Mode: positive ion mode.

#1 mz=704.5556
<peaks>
  184.073 (100.0) <C5H15NO4P+>
  185.077 (9.0)
  581.597 (2.1)
  612.795 (2.2)
  642.677 (2.2)
  704.556 (6.8) <C39H79NO7P+ precursor>
</peaks>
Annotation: ether phosphatidylcholine; PC O-31:1; C39H78NO7P; [M+H]+. Sum composition; the individual chains are not resolved.

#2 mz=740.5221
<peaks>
  56.063 (8.2)
  86.034 (10.2)
  184.073 (64.6) <C5H15NO4P+>
  200.952 (9.4)
  313.272 (28.4) <C19H37O3+>
  599.500 (100.0) <C39H67O4+>
</peaks>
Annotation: Composition C41H75NO8P+; not identified further. Class: Glycerophospholipids. Confidence 1.00.

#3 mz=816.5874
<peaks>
  184.073 (100.0) <C5H15NO4P+>
  263.974 (3.0)
  282.737 (2.8)
  292.940 (3.1)
  344.200 (2.9)
  406.060 (3.7)
  758.558 (4.3)
  788.000 (2.7)
  816.592 (3.3) <C48H83NO7P+ precursor>
</peaks>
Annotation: Level 3: PC O-40:8 | C48H82NO7P | [M+H]+.

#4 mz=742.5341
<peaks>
  86.096 (16.0) <C5H12N+>
  98.047 (10.8)
  146.981 (26.8) <C2H5NaO4P+>
  184.073 (100.0)
  258.180 (12.4)
  537.484 (13.7)
  549.174 (13.9)
  609.326 (12.3)
  683.448 (19.5)
  742.542 (34.1) <C39H78NNaO8P+ precursor>
</peaks>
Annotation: Composition C39H78NNaO8P+; not identified further. Class: Glycerophospholipids. This ion alone may not settle the call. Confidence 0.93.

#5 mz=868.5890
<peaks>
  91.083 (2.3)
  349.104 (2.8)
  454.049 (2.8)
  591.533 (100.0) <C38H71O4+>
  591.628 (5.7)
  659.162 (3.6)
</peaks>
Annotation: [M+NH4]+ of PI 35:1, C44H83O13P (rule-based lipid annotation). Only the total of carbons and double bonds is known.

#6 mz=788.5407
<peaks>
  67.060 (4.3)
  81.070 (2.4)
  95.085 (3.9)
  184.073 (5.9)
  603.532 (100.0) <C39H71O4+>
</peaks>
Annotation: [M+H]+ of PS 36:2, C42H78NO10P (rule-based lipid annotation).

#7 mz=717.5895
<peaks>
  184.073 (100.0) <C5H15NO4P+>
</peaks>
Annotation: Likely formula C40H81N2O6P ([M+H]+, ion C40H82N2O6P+). Class: Sphingolipids. Confidence 0.99.

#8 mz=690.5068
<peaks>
  101.041 (2.1)
  184.073 (100.0) <C5H15NO4P+>
  256.284 (2.1)
  549.486 (14.5) <C35H65O4+>
</peaks>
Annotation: Composition C37H73NO8P+; not identified further. Class: Glycerophospholipids. Confidence 0.97.

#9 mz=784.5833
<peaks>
  184.073 (100.0) <C5H15NO4P+>
  784.582 (5.6) <C44H83NO8P+ precursor>
</peaks>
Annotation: Likely formula C44H82NO8P ([M+H]+, ion C44H83NO8P+). Class: Glycerophospholipids. Confidence 1.00.

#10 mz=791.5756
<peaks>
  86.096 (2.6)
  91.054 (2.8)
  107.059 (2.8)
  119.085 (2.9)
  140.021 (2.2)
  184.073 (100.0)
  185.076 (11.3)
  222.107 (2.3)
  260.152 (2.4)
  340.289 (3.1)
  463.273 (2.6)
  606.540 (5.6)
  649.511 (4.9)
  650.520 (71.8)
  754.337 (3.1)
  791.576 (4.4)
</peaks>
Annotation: Unknown.

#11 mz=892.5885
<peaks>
  73.009 (6.4)
  103.973 (6.7)
  138.174 (7.3)
  197.796 (8.3)
  219.925 (8.1)
  301.207 (8.4)
  327.287 (14.0) <C20H39O3+>
  341.305 (14.0) <C21H41O3+>
  590.621 (7.9) <C40H80NO+>
  615.533 (100.0) <C40H71O4+>
</peaks>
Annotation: [M+NH4]+ of PI 37:3, C46H83O13P (rule-based lipid annotation). Sum composition; the individual chains are not resolved.

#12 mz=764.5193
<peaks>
  56.075 (3.7)
  58.950 (3.2)
  67.054 (3.6)
  95.085 (4.6) <C7H11+>
  163.174 (3.8)
  184.073 (60.2) <C5H15NO4P+>
  313.272 (3.9)
  331.930 (3.8)
  383.250 (4.2)
  531.145 (5.0)
  579.521 (5.3)
  623.501 (100.0) <C41H67O4+>
  624.009 (4.1)
</peaks>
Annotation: Composition C43H75NO8P+; not identified further. Class: Glycerophospholipids. Confidence 1.00.

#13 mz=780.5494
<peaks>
  86.096 (23.2) <C5H12N+>
  102.991 (8.9)
  146.981 (63.1) <C2H5NaO4P+>
  184.073 (100.0)
  277.218 (8.0)
  289.026 (8.4)
  432.857 (9.0)
  494.075 (8.6)
  575.502 (18.8) <C37H67O4+>
  597.482 (67.4)
  717.523 (9.2)
  721.469 (34.2)
  780.547 (56.2) <C42H80NNaO8P+ precursor>
</peaks>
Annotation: Composition C42H80NNaO8P+; not identified further. Class: Glycerophospholipids. Confidence 0.99.

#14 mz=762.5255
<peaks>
  83.085 (3.4)
  123.116 (2.5)
  176.874 (2.3)
  184.072 (32.4)
  185.075 (6.4)
  186.077 (9.5)
  237.219 (3.0)
  304.162 (2.2)
  324.253 (3.5)
  341.303 (3.0)
  520.807 (2.2)
  577.516 (100.0) <C37H69O4+>
  635.978 (2.4)
</peaks>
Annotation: Level 3: PS 34:1 | C40H76NO10P | [M+H]+. Sum composition; the individual chains are not resolved.

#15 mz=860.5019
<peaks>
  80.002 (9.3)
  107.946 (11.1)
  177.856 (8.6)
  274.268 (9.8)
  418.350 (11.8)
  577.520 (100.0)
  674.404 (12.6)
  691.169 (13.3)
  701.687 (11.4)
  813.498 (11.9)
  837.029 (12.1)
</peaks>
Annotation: Not annotated.

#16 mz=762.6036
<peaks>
  59.897 (3.0)
  97.100 (4.3) <C7H13+>
  150.946 (3.9)
  184.073 (76.5) <C5H15NO4P+>
  186.077 (7.9)
  341.303 (8.9) <C21H41O3+>
  548.856 (4.4)
  577.518 (100.0) <C37H69O4+>
  762.592 (9.1) <C42H85NO8P+ precursor>
</peaks>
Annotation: phosphatidylcholine; PC 34:0; C42H84NO8P; [M+H]+. Sum composition; the individual chains are not resolved.

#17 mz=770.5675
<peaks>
  184.073 (100.0) <C5H15NO4P+>
  770.565 (6.4) <C43H81NO8P+ precursor>
</peaks>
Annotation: Composition C43H81NO8P+; not identified further. Class: Glycerophospholipids. Confidence 0.94.

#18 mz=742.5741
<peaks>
  51.997 (5.0)
  56.064 (5.9)
  129.862 (6.0)
  138.865 (6.6)
  146.981 (7.9)
  184.073 (100.0) <C5H15NO4P+>
  202.249 (6.5)
  217.094 (7.5)
  219.136 (7.0) <C14H19O2+>
  241.220 (7.5)
  314.121 (6.7)
  372.109 (8.2)
  386.452 (7.7)
  657.788 (8.4)
</peaks>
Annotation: Likely formula C42H80NO7P ([M+H]+, ion C42H81NO7P+). Class: Glycerophospholipids. Confidence 0.93.

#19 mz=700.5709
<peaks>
  110.124 (5.7)
  110.131 (6.4)
  112.109 (5.8)
  240.174 (6.2) <C17H22N+>
  264.267 (100.0) <C18H34N+>
  282.277 (12.0) <C18H36NO+>
  383.854 (7.0)
  421.059 (6.5)
  502.494 (24.9)
  516.450 (6.5)
  520.508 (32.6) <C34H66NO2+>
  682.553 (20.8)
</peaks>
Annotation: HexCer 18:1;O2/16:0, C40H77NO8, [M+H]+; hexosylceramide by its class-specific fragments.

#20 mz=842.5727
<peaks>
  79.947 (4.0)
  239.053 (5.1)
  300.093 (5.0)
  320.194 (5.6)
  447.760 (5.4)
  565.516 (100.0) <C36H69O4+>
</peaks>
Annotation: [M+NH4]+ of PI 33:0, C42H81O13P (rule-based lipid annotation). Sum composition; the individual chains are not resolved.

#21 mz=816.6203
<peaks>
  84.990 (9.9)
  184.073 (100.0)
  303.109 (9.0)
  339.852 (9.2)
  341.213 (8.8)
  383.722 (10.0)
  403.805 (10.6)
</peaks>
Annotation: Unknown.

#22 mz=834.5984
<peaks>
  184.073 (100.0) <C5H15NO4P+>
  834.594 (5.3) <C48H85NO8P+ precursor>
</peaks>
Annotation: [M+H]+ of PC 40:6, C48H84NO8P (rule-based lipid annotation). Sum composition; the individual chains are not resolved.

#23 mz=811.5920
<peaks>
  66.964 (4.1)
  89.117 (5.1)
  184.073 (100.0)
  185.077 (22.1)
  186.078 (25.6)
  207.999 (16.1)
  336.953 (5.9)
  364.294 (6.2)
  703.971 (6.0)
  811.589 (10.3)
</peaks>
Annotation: No annotation.

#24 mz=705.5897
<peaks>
  184.073 (100.0) <C5H15NO4P+>
  185.034 (2.2)
  185.078 (2.2)
  248.738 (2.4)
  292.268 (2.3)
  378.409 (2.3)
  398.430 (2.3)
  580.171 (2.3)
</peaks>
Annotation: Fragments are those of a sphingomyelin. Mass fits SM 34:0;O2, C39H81N2O6P, as [M+H]+.

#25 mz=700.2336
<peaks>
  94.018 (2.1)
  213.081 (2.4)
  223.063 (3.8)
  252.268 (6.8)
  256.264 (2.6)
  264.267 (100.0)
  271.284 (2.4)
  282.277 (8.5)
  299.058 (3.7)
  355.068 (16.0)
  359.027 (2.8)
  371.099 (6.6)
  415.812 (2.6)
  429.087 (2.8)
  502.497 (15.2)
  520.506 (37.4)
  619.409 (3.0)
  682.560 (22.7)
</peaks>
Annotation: No annotation.

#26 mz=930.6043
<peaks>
  71.007 (4.6)
  79.040 (5.4) <C2H7O3+>
  90.957 (4.4) <CO3P+>
  103.099 (4.6)
  180.026 (5.2)
  373.260 (5.4)
  641.258 (6.3)
  653.547 (100.0)
  665.235 (5.7)
</peaks>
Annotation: Lipid: PI 40:5 (C49H85O13P, [M+NH4]+).

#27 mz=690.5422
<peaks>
  184.073 (100.0) <C5H15NO4P+>
  549.485 (4.0)
  690.540 (5.8) <C38H77NO7P+ precursor>
</peaks>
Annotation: Likely formula C38H76NO7P ([M+H]+, ion C38H77NO7P+). Class: Glycerophospholipids. Confidence 0.95.

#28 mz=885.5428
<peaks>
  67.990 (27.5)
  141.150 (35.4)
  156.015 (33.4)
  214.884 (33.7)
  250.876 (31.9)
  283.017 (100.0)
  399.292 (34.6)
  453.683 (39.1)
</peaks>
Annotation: No annotation.

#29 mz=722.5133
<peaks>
  66.985 (6.7)
  93.069 (8.3) <C7H9+>
  121.102 (9.5) <C9H13+>
  131.085 (7.0) <C10H11+>
  171.116 (9.1) <C13H15+>
  184.073 (34.1) <C5H15NO4P+>
  185.076 (15.0)
  197.133 (10.5)
  279.266 (11.5) <C19H35O+>
  359.257 (100.0) <C23H35O3+>
  364.259 (25.2) <C18H39NO4P+>
  717.815 (9.9)
</peaks>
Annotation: Composition C41H73NO7P+; not identified further. Class: Glycerophospholipids. Confidence 0.92.

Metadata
Organism or sample type: Homo sapiens
MS platform: Thermo Q Exactive Orbitrap
Genotype: empty vector control
Strain: CWR22res
Extract: butanol-methanol 1:1
Material: prostate cancer cells
Sample: condition: CWR22res_EV; chromatography: Reversed phase; Acquity CSH C18 (100 x 2.1mm, 1.7um)
Project: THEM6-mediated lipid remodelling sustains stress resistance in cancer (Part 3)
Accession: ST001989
